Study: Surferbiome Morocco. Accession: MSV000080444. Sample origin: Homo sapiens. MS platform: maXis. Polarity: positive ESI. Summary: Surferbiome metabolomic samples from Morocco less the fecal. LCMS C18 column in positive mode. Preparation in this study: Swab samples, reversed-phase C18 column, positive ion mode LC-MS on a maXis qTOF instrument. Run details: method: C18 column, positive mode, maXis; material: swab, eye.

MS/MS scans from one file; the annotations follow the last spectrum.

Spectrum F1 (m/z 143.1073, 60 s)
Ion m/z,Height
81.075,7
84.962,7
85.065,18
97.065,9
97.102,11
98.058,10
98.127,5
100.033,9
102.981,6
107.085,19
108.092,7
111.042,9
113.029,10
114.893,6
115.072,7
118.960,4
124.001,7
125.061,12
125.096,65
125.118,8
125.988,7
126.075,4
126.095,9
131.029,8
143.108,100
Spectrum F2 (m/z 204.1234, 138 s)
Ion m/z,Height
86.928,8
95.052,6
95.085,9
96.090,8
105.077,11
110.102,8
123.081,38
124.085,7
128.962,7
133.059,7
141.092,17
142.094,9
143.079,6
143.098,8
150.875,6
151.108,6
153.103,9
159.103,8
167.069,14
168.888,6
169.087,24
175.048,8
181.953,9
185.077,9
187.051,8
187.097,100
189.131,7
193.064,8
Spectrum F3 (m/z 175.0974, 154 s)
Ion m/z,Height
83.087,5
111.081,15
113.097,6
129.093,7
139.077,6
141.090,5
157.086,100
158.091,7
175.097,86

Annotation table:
F1 (143.1073): Composition C8H15O2+; not identified further.
Peak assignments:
- 85.065 C5H9O+
- 97.065 C6H9O+
- 97.102 C7H13+
- 107.085 C8H11+
- 125.096 C8H13O+
- 143.108 C8H15O2+ (precursor)
Ranked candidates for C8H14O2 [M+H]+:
- 23% CCCC1CCCC(=O)O1
- 10% 6,7-dimethyloxepan-2-one, CC1CCCC(=O)OC1C
- 6% 4,7-dimethyloxepan-2-one, CC1CCC(C)OC(=O)C1
- 4% 7-ethyloxepan-2-one, CCC1CCCCC(=O)O1
- 3% gamma-Octanolactone, CCCCC1CCC(=O)O1
- 54% other
F2 (204.1234): Composition C9H18NO4+; not identified further. Confidence 0.90.
Peak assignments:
- 95.085 C7H11+
- 123.081 C8H11O+
- 141.092 C8H13O2+
- 159.103 C8H15O3+
- 169.087 C9H13O3+
- 187.097 C9H15O4+
F3 (175.0974): Composition C8H15O4+; not identified further.
Peak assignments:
- 83.087 C6H11+
- 111.081 C7H11O+
- 113.097 C7H13O+
- 129.093 C7H13O2+
- 139.077 C8H11O2+
- 157.086 C8H13O3+
- 175.097 C8H15O4+ (precursor)
